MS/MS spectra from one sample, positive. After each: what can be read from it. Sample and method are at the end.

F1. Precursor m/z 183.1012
55.054:5[C4H7+] 83.049:3[C5H7O+] 93.033:2[C6H5O+ (C4H10O2 lost)] 95.085:3[C7H11+ (C3H4O3 lost)] 111.044:15[C6H7O2+ (C4H8O lost)] 118.967:2 119.085:3[C9H11+ (CH2O2 + H2O lost)] 123.044:13[C7H7O2+ (C3H8O lost)] 123.080:3[C8H11O+ (C2H4O2 lost)] 125.059:2[C7H9O2+ (C3H6O lost)] 137.096:2[C9H13O+ (CH2O2 lost)] 147.080:2[C10H11O+ (2 H2O lost)] 165.091:14[C10H13O2+ (H2O lost)] 183.101:100[C10H15O3+ precursor]
ID: Composition C10H15O3+; not identified further. tR 8.2 min.

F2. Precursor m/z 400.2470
81.070:14[C6H9+] 84.044:18[C4H6NO+] 105.070:26[C8H9+] 107.085:21[C8H11+] 119.085:13[C9H11+] 145.101:36[C11H13+] 159.116:15[C12H15+] 178.086:20[C10H12NO2+] 188.055:13 196.096:40[C10H14NO3+] 200.091:21 201.163:100[C15H21+] 382.236:14[C24H32NO3+ (H2O lost)] 400.247:29[C24H34NO4+ precursor]
ID: Tentative: Altersetin (C24H33NO4, [M+H]+), CC=CC=CC1C=CC2CC(C)CCC2C1(C)C(O)=C1C(=O)C(C(C)O)N=C1O, or a close isomer. Could also be CC=CC=CC1C=CC2CC(C)CCC2C1(C)C(=O)c1c(O)[nH]c(C(C)O)c1O. Belongs to Organoheterocyclic compounds > Pyrrolines. tR 8.2 min.

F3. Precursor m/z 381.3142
57.070:18[C4H9+] 69.070:32[C5H9+] 83.085:19[C6H11+] 178.086:15 195.116:45[C15H15+] 201.127:17[C14H17O+] 209.132:23[C16H17+] 213.127:63[C15H17O+] 223.147:18[C17H19+] 227.142:27[C16H19O+] 237.163:21[C18H21+] 363.303:100[C27H39+ (H2O lost)] 364.307:21 381.313:26[C27H41O+ precursor]
ID: Composition C27H41O+; not identified further. tR 8.2 min.

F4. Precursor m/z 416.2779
58.065:12 119.085:17[C9H11+] 156.102:30[C8H14NO2+] 161.132:14[C12H17+] 168.102:28[C9H14NO2+] 200.091:96[C9H14NO4+] 214.107:13[C10H16NO4+] 253.195:11 271.205:15 326.211:13[C21H28NO2+ (C4H10O2 lost)] 344.221:14[C21H30NO3+ (C4H8O lost)] 380.257:18[C25H34NO2+ (2 H2O lost)] 398.268:100[C25H36NO3+ (H2O lost)] 399.271:17
ID: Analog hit: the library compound | CCC(C)c1c(O)c(C(=O)C2C3C(C)CC(C)CC3C=CC2C2(C)OC2C)c(O)n1C | [M+H]+ | delta -14.0157 | -CH2. 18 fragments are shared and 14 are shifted. Formula C25H37NO4, [M+H]+. Reads as one CH2 fewer (demethylated form or lower homolog). The formula is firmer than the structure. tR 8.2 min.

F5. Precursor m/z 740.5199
67.054:44[C5H7+] 69.070:14[C5H9+] 81.070:55[C6H9+] 83.085:11[C6H11+] 93.070:15[C7H9+] 95.085:46[C7H11+] 107.085:12[C8H11+] 109.101:21[C8H13+] 121.101:12[C9H13+] 123.116:14[C9H15+] 263.236:11[C18H31O+] 306.278:21[C20H36NO+] 599.501:100[C39H67O4+] 600.505:28
ID: Lipid: PE 36:4 (C41H74NO8P, [M+H]+). tR 8.2 min.

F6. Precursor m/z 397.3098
69.070:55[C5H9+] 81.070:25[C6H9+] 95.085:23[C7H11+] 109.101:24[C8H13+] 119.085:34[C9H11+] 145.101:35[C11H13+] 147.116:53[C11H15+] 161.132:30[C12H17+] 168.101:38 200.091:57 253.194:62[C19H25+] 283.241:23[C21H31+] 379.298:32[C27H39O+ (H2O lost)] 397.308:100[C27H41O2+ precursor]
ID: Composition C27H41O2+; not identified further. tR 8.3 min.
Chance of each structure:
diosgenin, CC1CCC2(OC1)OC1CC3C4CC=C5CC(O)CCC5(C)C4CCC3(C)C1C2C as [M+H-H2O]+, p=0.09
CC1CCC2(OC1)OC1CC3C4CC=C5CC=CCC5(C)C4CCC3(C)C1C2C as [M+H]+ (in silico), p=0.03
Pseudodiosgenin, CC1=C(CCC(C)CO)OC2CC3C4CC=C5CC(O)CCC5(C)C4CCC3(C)C12 as [M+H-H2O]+, p=0.03
something else, p=0.85

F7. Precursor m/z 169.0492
79.054:15[C6H7+ (C2H2O4 lost)] 81.033:4[C5H5O+ (C3H4O3 lost)] 81.070:5[C6H9+ (C2O4 lost)] 95.049:6[C6H7O+ (C2H2O3 lost)] 107.049:5[C7H7O+ (CH2O3 lost)] 109.028:6[C6H5O2+ (C2H4O2 lost)] 109.101:6 123.044:30[C7H7O2+ (CH2O2 lost)] 123.080:4 133.101:4 150.054:3 151.038:12[C8H7O3+ (H2O lost)] 151.111:3 169.049:100[C8H9O4+ precursor]
ID: Level 3: related to the [M+H]+ ion of 2-(hydroxymethyl)benzoic acid, O=C(O)c1ccccc1CO, with +O (+15.9949 Da). 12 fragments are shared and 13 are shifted. Likely C8H8O4, observed as [M+H]+. The scaffold is a hypothesis. tR 8.3 min.

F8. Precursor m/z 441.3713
81.070:59[C6H9+] 95.085:82[C7H11+] 107.085:58[C8H11+] 109.101:100[C8H13+] 119.085:34[C9H11+] 121.101:56[C9H13+] 123.117:44[C9H15+] 133.101:34[C10H13+] 135.116:65[C10H15+] 147.116:34[C11H15+] 149.132:49[C11H17+] 163.148:33[C12H19+] 175.148:38[C13H19+] 441.372:40[C30H49O2+ precursor]
ID: Composition C30H49O2+; not identified further. Likely class: Prenol lipids. tR 8.3 min.

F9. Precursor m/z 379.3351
57.070:33[C4H9+] 69.070:100[C5H9+] 81.070:18[C6H9+] 83.085:32[C6H11+] 91.054:11[C7H7+] 95.085:16[C7H11+] 109.101:11[C8H13+] 125.132:13[C9H17+] 132.081:17 145.101:14[C11H13+] 159.116:16[C12H15+] 253.158:12 253.195:10[C19H25+] 379.336:20[C28H43+ precursor]
ID: Composition C28H43+; not identified further. Likely class: Steroids and steroid derivatives. tR 8.3 min.
Chance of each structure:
Ergosterol, CC(C)C(C)C=CC(C)C1CCC2C3=CC=C4CC(O)CCC4(C)C3CCC21C as [M+H-H2O]+, p=0.26
CC(C)C(C)C=CC(C)C1CCC2C3C(O)C=C4CC(O)CCC4(C)C3CCC12C as [M+H-2H2O]+, p=0.08
CC1=C(C=CC2=CCCC3(C)C2CCC3C(C)C=CC(C)C(C)C)CC(O)CC1 as [M+H-H2O]+, p=0.04
ergosta-7,22-diene-3beta,6beta-diol, CC(C)C(C)C=CC(C)C1CCC2C3=CC(O)C4CC(O)CCC4(C)C3CCC21C as [M+H-2H2O]+, p=0.03
something else, p=0.59

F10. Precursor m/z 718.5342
57.070:25[C4H9+] 69.070:17[C5H9+] 71.085:22[C5H11+] 81.070:22[C6H9+] 83.085:20[C6H11+] 95.085:29[C7H11+] 109.101:17[C8H13+] 282.278:22[C18H36NO+] 306.278:17[C20H36NO+] 307.282:18 308.294:100[C20H38NO+] 313.273:18[C19H37O3+] 577.517:86[C37H69O4+] 578.521:19
ID: [M+H]+ of PE 34:1, C39H76NO8P (rule-based lipid annotation). tR 8.3 min.

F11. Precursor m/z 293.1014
81.071:3 95.085:3 197.059:4[C13H9O2+ (C2H8O4 lost)] 198.068:3 201.091:9[C13H13O2+ (C2H4O4 lost)] 211.075:5[C14H11O2+ (CH6O4 lost)] 213.090:5[C14H13O2+ (CH4O4 lost)] 215.069:3[C13H11O3+ (C2H6O3 lost)] 229.085:25[C14H13O3+ (CH2O2 + H2O lost)] 231.101:4[C14H15O3+ (CH2O3 lost)] 239.070:8[C15H11O3+ (3 H2O lost)] 257.080:100[C15H13O4+ (2 H2O lost)] 258.084:9 275.091:27[C15H15O5+ (H2O lost)]
ID: Level 2: Altenuene | C15H16O6 | [M+H]+ | COc1cc(O)c2c(c1)C1=CC(O)C(O)CC1(C)OC2=O. (Organoheterocyclic compounds > Benzopyrans). tR 8.3 min.

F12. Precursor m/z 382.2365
81.070:14[C6H9+] 95.085:11[C7H11+] 107.085:9[C8H11+] 138.055:11[C7H8NO2+] 145.101:10[C11H13+] 161.132:9[C12H17+] 177.163:11[C13H21+] 178.086:100[C10H12NO2+] 201.163:14[C15H21+] 239.179:11[C18H23+] 296.163:9[C19H22NO2+ (C5H10O lost)] 314.174:13[C19H24NO3+ (C5H8 lost)] 338.211:9[C22H28NO2+ (C2H4O lost)] 382.235:71[C24H32NO3+ precursor]
ID: Composition C24H32NO3+; not identified further. tR 8.3 min.
Chance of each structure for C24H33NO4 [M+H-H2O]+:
CC=CC=CC1C=CC2CC(C)CCC2C1(C)C(=O)c1c(O)[nH]c(C(C)O)c1O, p=0.11
something else, p=0.89

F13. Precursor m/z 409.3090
57.070:20[C4H9+] 62.060:33 69.070:35[C5H9+] 83.085:23[C6H11+] 156.138:9 173.096:17[C12H13O+] 191.106:11[C12H15O2+] 229.158:16[C16H21O+] 267.174:39[C19H23O+] 285.184:10[C19H25O2+] 311.294:29 328.320:17 391.298:11[C28H39O+ (H2O lost)] 409.309:100[C28H41O2+ precursor]
ID: Composition C28H41O2+; not identified further. tR 8.4 min.

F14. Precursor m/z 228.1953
55.054:14[C4H7+] 67.054:27[C5H7+] 69.070:19[C5H9+] 81.070:43[C6H9+] 83.085:45[C6H11+] 95.085:100[C7H11+] 97.101:32[C7H13+] 109.101:66[C8H13+] 119.085:15[C9H11+] 133.101:20[C10H13+ (C3H13NO2 lost)] 163.965:13 175.148:67[C13H19+ (2 H2O + NH3 lost)] 193.158:33[C13H21O+ (H2O + NH3 lost)] 228.195:14[C13H26NO2+ precursor]
ID: Composition C13H26NO2+; not identified further. Likely class: Fatty Acyls. tR 8.4 min.

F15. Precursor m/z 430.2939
161.132:10[C12H17+] 163.148:6[C12H19+] 170.117:28[C9H16NO2+ from *c1c(O)c(C(C)CC)n(C)c1O] 182.117:26[C10H16NO2+] 196.096:8[C10H14NO3+ from *C(=O)c1c(O)c(C(C)CC)n(C)c1O] 214.107:100[C10H16NO4+] 215.110:7 316.226:6[C20H30NO2+] 340.226:12[C22H30NO2+ (C4H10O2 lost)] 358.237:12[C22H32NO3+ from *C1C=CC2CC(C)CC(C)C2C1C(=O)c1c(O)c(C(C)CC)n(C)c1O] 394.273:16[C26H36NO2+ (2 H2O lost)] 412.283:75[C26H38NO3+ (H2O lost)] 413.287:15 430.294:11[C26H40NO4+ precursor]
ID: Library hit: C12C(C)CC(C)CC1C=CC(C1(C)OC1C)C2C(=O)c1c(O)c(C(C)CC)n(C)c1O; C26H39NO4; [M+H]+. tR 8.4 min.

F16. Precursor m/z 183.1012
55.054:5[C4H7+] 83.049:3[C5H7O+] 93.033:2[C6H5O+ (C4H10O2 lost)] 95.049:2[C6H7O+ (C4H8O2 lost)] 95.085:2[C7H11+ (C3H4O3 lost)] 111.044:15[C6H7O2+ (C4H8O lost)] 119.085:3[C9H11+ (CH2O2 + H2O lost)] 123.044:13[C7H7O2+ (C3H8O lost)] 123.080:4[C8H11O+ (C2H4O2 lost)] 125.059:2[C7H9O2+ (C3H6O lost)] 137.096:2[C9H13O+ (CH2O2 lost)] 147.080:2[C10H11O+ (2 H2O lost)] 165.091:14[C10H13O2+ (H2O lost)] 183.101:100[C10H15O3+ precursor]
ID: Composition C10H15O3+; not identified further. tR 8.4 min.

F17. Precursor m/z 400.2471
81.070:18[C6H9+] 84.044:20[C4H6NO+] 105.070:27[C8H9+] 107.085:25[C8H11+] 145.101:39[C11H13+] 156.102:20[C8H14NO2+] 159.116:19[C12H15+] 178.086:21[C10H12NO2+] 188.055:15 196.096:40[C10H14NO3+] 200.091:31[C9H14NO4+] 201.163:100[C15H21+] 382.274:17 400.246:22[C24H34NO4+ precursor]
ID: Ion C24H34NO4+, likely [M+H]+ of C24H33NO4; structure open. tR 8.4 min.
Chance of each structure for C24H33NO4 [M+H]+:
CC=CC=CC1C=CC2CC(C)CCC2C1(C)C(=O)C1C(=O)NC(C(C)O)C1=O, p=0.17
CC=CC=CC1C=CC2CC(C)CCC2C1(C)C(=O)C1=C(O)C(CO)N(C)C1=O (in silico), p=0.07
something else, p=0.76

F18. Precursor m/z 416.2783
156.102:31[C8H14NO2+] 161.132:15[C12H17+] 163.148:11[C12H19+] 168.101:28[C9H14NO2+] 182.117:11[C10H16NO2+] 200.091:100[C9H14NO4+] 214.107:18[C10H16NO4+] 326.210:14[C21H28NO2+ (C4H10O2 lost)] 344.221:13[C21H30NO3+ (C4H8O lost)] 380.257:19[C25H34NO2+ (2 H2O lost)] 393.131:10 398.268:100[C25H36NO3+ (H2O lost)] 399.271:17 416.275:10[C25H38NO4+ precursor]
ID: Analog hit: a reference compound | CCC(C)c1c(O)c(C(=O)C2C3C(C)CC(C)CC3C=CC2C2(C)OC2C)c(O)n1C | [M+H]+ | delta -14.0157 | -CH2. 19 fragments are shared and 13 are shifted. Ion C25H38NO4+, neutral C25H37NO4. Suggests one CH2 fewer (demethylated form or lower homolog). The formula is firmer than the structure. tR 8.4 min.

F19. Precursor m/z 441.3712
69.070:68[C5H9+] 81.070:51[C6H9+] 95.085:69[C7H11+] 107.085:60[C8H11+] 109.101:83[C8H13+] 121.101:57[C9H13+] 127.111:100[C8H15O+] 135.117:53[C10H15+] 147.116:40[C11H15+] 149.132:66[C11H17+] 201.163:63[C15H21+] 315.231:54[C21H31O2+] 423.362:50[C30H47O+ (H2O lost)] 441.372:69[C30H49O2+ precursor]
ID: Composition C30H49O2+; not identified further. Likely class: Prenol lipids. tR 8.5 min.

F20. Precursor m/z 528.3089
95.085:6[C7H11+] 107.049:16[C7H7O+] 109.101:8[C8H13+] 161.059:4[C10H9O2+] 225.163:5[C17H21+] 227.143:7[C16H19O+] 253.158:100[C18H21O+] 254.161:10 267.174:6[C19H23O+] 295.241:6[C22H31+] 305.225:8[C23H29+] 323.236:93[C23H31O+] 324.239:10 528.308:12[C34H42NO4+ precursor]
ID: Composition C34H42NO4+; not identified further. tR 8.5 min.

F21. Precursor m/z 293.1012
81.071:4 95.085:4 197.059:3[C13H9O2+ (C2H8O4 lost)] 198.067:4 201.090:9[C13H13O2+ (C2H4O4 lost)] 211.075:5[C14H11O2+ (CH6O4 lost)] 213.090:5[C14H13O2+ (CH4O4 lost)] 229.085:27[C14H13O3+ (CH2O2 + H2O lost)] 231.101:4[C14H15O3+ (CH2O3 lost)] 239.069:7[C15H11O3+ (3 H2O lost)] 257.080:100[C15H13O4+ (2 H2O lost)] 258.084:9 275.091:25[C15H15O5+ (H2O lost)] 293.101:3[C15H17O6+ precursor]
ID: Level 3: C15H16O6 | [M+H]+ | Altenuene or isomer | COc1cc(O)c2c(c1)C1=CC(O)C(O)CC1(C)OC2=O. Class: Organoheterocyclic compounds > Benzopyrans. tR 8.5 min.

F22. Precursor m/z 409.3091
57.070:19[C4H9+] 69.070:100[C5H9+] 81.070:6[C6H9+] 83.085:29[C6H11+] 95.085:5[C7H11+] 109.101:5[C8H13+] 125.132:25[C9H17+] 155.085:5[C12H11+] 171.116:7[C13H15+] 183.116:6[C14H15+] 249.163:6[C19H21+] 265.158:6[C19H21O+] 267.174:10[C19H23O+] 409.309:20[C28H41O2+ precursor]
ID: Composition C28H41O2+; not identified further. tR 8.5 min.
Chance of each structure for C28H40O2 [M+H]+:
Tricholimbrin C, Cc1c2c(cc3c1CCC1(C)C3C(=O)CC1C(C)C=CC(C)C(C)C)CCC(O)C2, p=0.08
Citreoanthrasteroide A, Cc1c2c(cc3c1C(=O)CC1(C)C3CCC1C(C)C=CC(C)C(C)C)CCC(O)C2, p=0.03
something else, p=0.89

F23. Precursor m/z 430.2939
161.132:10[C12H17+] 163.148:7[C12H19+] 170.117:30[C9H16NO2+ from *c1c(O)c(C(C)CC)n(C)c1O] 182.117:26[C10H16NO2+] 196.096:8[C10H14NO3+ from *C(=O)c1c(O)c(C(C)CC)n(C)c1O] 196.133:7[C11H18NO2+] 214.107:100[C10H16NO4+] 316.226:8[C20H30NO2+] 340.226:12[C22H30NO2+ (C4H10O2 lost)] 358.236:12[C22H32NO3+ from *C1C=CC2CC(C)CC(C)C2C1C(=O)c1c(O)c(C(C)CC)n(C)c1O] 394.273:17[C26H36NO2+ (2 H2O lost)] 412.283:82[C26H38NO3+ (H2O lost)] 413.286:14 430.293:12[C26H40NO4+ precursor]
ID: Level 2: C26H39NO4 | [M+H]+ | CCC(C)c1c(O)c(C(=O)C2C3C(C)CC(C)CC3C=CC2C2(C)OC2C)c(O)n1C. tR 8.5 min.

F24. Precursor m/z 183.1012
55.054:5[C4H7+] 83.049:3[C5H7O+] 95.085:3[C7H11+ (C3H4O3 lost)] 111.044:15[C6H7O2+ (C4H8O lost)] 118.967:3 119.085:3[C9H11+ (CH2O2 + H2O lost)] 123.044:13[C7H7O2+ (C3H8O lost)] 123.080:4[C8H11O+ (C2H4O2 lost)] 125.059:2[C7H9O2+ (C3H6O lost)] 137.096:2[C9H13O+ (CH2O2 lost)] 141.983:2 147.080:2[C10H11O+ (2 H2O lost)] 165.091:14[C10H13O2+ (H2O lost)] 183.101:100[C10H15O3+ precursor]
ID: Composition C10H15O3+; not identified further. tR 8.5 min.

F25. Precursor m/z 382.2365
57.070:13[C4H9+] 81.070:16[C6H9+] 97.101:14[C7H13+] 129.069:13[C10H9+] 133.101:17[C10H13+] 141.069:80[C11H9+] 159.080:44[C11H11O+] 178.086:100[C10H12NO2+] 195.116:17[C15H15+] 201.163:14[C15H21+] 213.127:23[C15H17O+] 314.174:14[C19H24NO3+ (C5H8 lost)] 363.303:25 382.236:68[C24H32NO3+ precursor]
ID: Tentative composition C24H32NO3+. tR 8.5 min.

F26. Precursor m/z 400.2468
81.070:12[C6H9+] 84.044:14[C4H6NO+] 105.070:24[C8H9+] 107.085:20[C8H11+] 145.101:32[C11H13+] 159.116:13[C12H15+] 178.086:16[C10H12NO2+] 188.055:12 196.096:37[C10H14NO3+] 200.091:23 201.163:100[C15H21+] 382.235:17[C24H32NO3+ (H2O lost)] 382.275:14 400.246:29[C24H34NO4+ precursor]
ID: Level 3: C24H33NO4 | [M+H]+ | Altersetin or isomer | CC=CC=CC1C=CC2CC(C)CCC2C1(C)C(O)=C1C(=O)C(C(C)O)N=C1O Could also be CC=CC=CC1C=CC2CC(C)CCC2C1(C)C(=O)c1c(O)[nH]c(C(C)O)c1O. Belongs to Organoheterocyclic compounds > Pyrrolines. tR 8.6 min.

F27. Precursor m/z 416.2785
156.101:33[C8H14NO2+] 161.132:14[C12H17+] 168.101:28[C9H14NO2+] 170.117:15[C9H16NO2+] 200.091:100[C9H14NO4+] 214.107:37[C10H16NO4+] 215.110:23 309.278:43 326.210:13[C21H28NO2+ (C4H10O2 lost)] 344.221:14[C21H30NO3+ (C4H8O lost)] 380.258:18[C25H34NO2+ (2 H2O lost)] 397.292:19 398.267:93[C25H36NO3+ (H2O lost)] 399.271:16
ID: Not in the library, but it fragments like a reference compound (CCC(C)c1c(O)c(C(=O)C2C3C(C)CC(C)CC3C=CC2C2(C)OC2C)c(O)n1C) offset by -14.0157 = -CH2. (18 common, 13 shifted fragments) Likely C25H37NO4, observed as [M+H]+. The formula is firmer than the structure. tR 8.6 min.

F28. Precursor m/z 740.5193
67.054:38[C5H7+] 69.070:14[C5H9+] 81.070:52[C6H9+] 83.085:10[C6H11+] 93.070:15[C7H9+] 95.085:44[C7H11+] 107.085:9[C8H11+] 109.101:19[C8H13+] 121.101:10[C9H13+] 123.116:13[C9H15+] 263.236:10[C18H31O+] 306.278:16[C20H36NO+] 599.501:100[C39H67O4+] 600.505:21
ID: phosphatidylethanolamine; PE 36:4; C41H74NO8P; [M+H]+. tR 8.6 min.

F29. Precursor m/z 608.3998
58.065:23[C3H8N+] 100.112:18[C6H14N+] 114.055:45[C5H8NO2+] 123.044:33[C7H7O2+] 157.097:39[C7H13N2O2+] 194.117:100[C11H16NO2+] 271.165:16[C13H23N2O4+] 309.278:43[C20H37O2+] 368.254:16[C19H34N3O4+] 412.155:34 453.306:74[C23H41N4O5+] 465.130:58 481.301:58[C24H41N4O6+] 608.400:38[C31H54N5O7+ precursor]
ID: Ion C31H54N5O7+, likely [M+H]+ of C31H53N5O7; structure open. Likely class: Peptidomimetics. tR 8.6 min.
Chance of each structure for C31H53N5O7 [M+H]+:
CCC(C)C1NC(=O)C2CCCN2C(=O)C(C(C)CC)OC(=O)CCNC(=O)C(C)N(C)C(=O)C(C(C)CC)N(C)C1=O, p=0.10
CCC(C)C1N=C(O)C2CCCN2C(=O)C(CC(C)C)OC(=O)CCN=C(O)C(C)N(C)C(=O)C(C(C)CC)N(C)C1=O, p=0.05
something else, p=0.85

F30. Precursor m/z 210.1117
81.070:3 95.085:3 112.039:19[C5H6NO2+ (C6H10O lost)] 123.044:3 126.055:2 137.059:5[C8H9O2+ (C3H7NO lost)] 150.055:6[C8H8NO2+ (C3H8O lost)] 151.038:3 154.049:100[C7H8NO3+ (C4H8 lost)] 155.053:4 168.065:12[C8H10NO3+ (C3H6 lost)] 169.049:19 170.117:2 210.112:7[C11H16NO3+ precursor]
ID: Ion C11H16NO3+, likely [M+H]+ of C11H15NO3; structure open. tR 8.6 min.

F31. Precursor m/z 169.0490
79.054:15[C6H7+ (C2H2O4 lost)] 81.033:4[C5H5O+ (C3H4O3 lost)] 81.070:4[C6H9+ (C2O4 lost)] 95.049:5[C6H7O+ (C2H2O3 lost)] 107.049:5[C7H7O+ (CH2O3 lost)] 109.028:6[C6H5O2+ (C2H4O2 lost)] 109.065:3 109.101:6 123.044:33[C7H7O2+ (CH2O2 lost)] 123.080:3 133.100:3 150.054:3 151.039:11[C8H7O3+ (H2O lost)] 169.049:100[C8H9O4+ precursor]
ID: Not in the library, but it fragments like 2-(hydroxymethyl)benzoic acid (O=C(O)c1ccccc1CO) offset by +15.9949 = +O. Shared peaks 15, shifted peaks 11. That gives C8H8O4 ([M+H]+). Reads as an extra oxygen (hydroxylated or oxidized form). The link is tentative. tR 8.7 min.

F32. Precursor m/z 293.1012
67.054:8 69.070:8 81.070:13 83.085:8 95.085:15 97.101:7 109.101:8 201.091:8[C13H13O2+ (C2H4O4 lost)] 213.091:6[C14H13O2+ (CH4O4 lost)] 229.085:27[C14H13O3+ (CH2O2 + H2O lost)] 239.069:8[C15H11O3+ (3 H2O lost)] 257.080:100[C15H13O4+ (2 H2O lost)] 258.084:8 275.091:30[C15H15O5+ (H2O lost)]
ID: [M+H]+ of C15H16O6. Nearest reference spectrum Altenuene, COc1cc(O)c2c(c1)C1=CC(O)C(O)CC1(C)OC2=O; the fit is partial, so an isomer is as likely. Belongs to Organoheterocyclic compounds > Benzopyrans. tR 8.7 min.

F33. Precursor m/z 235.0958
57.070:10[C4H9+] 147.116:4[C11H15+ (C2O4 lost)] 161.096:15[C11H13O+ (C2H2O3 lost)] 174.067:8 175.075:25[C11H11O2+ (C2H4O2 lost)] 175.111:5 179.106:16[C11H15O2+ (C2O2 lost)] 185.059:12[C12H9O2+ (CH6O2 lost)] 189.090:29[C12H13O2+ (CH2O2 lost)] 191.070:42[C11H11O3+ (C2H4O lost)] 195.064:6[C10H11O4+ (C3H4 lost)] 217.085:84[C13H13O3+ (H2O lost)] 218.089:6 235.096:100[C13H15O4+ precursor]
ID: Ion C13H15O4+, likely [M+H]+ of C13H14O4; structure open. tR 8.7 min.

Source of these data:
Organism or sample type: Alternaria
MS platform: Q Exactive
Sample: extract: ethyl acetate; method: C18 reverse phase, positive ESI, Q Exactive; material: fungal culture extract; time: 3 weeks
Title: Chemical and Genetic Fungal Diversity
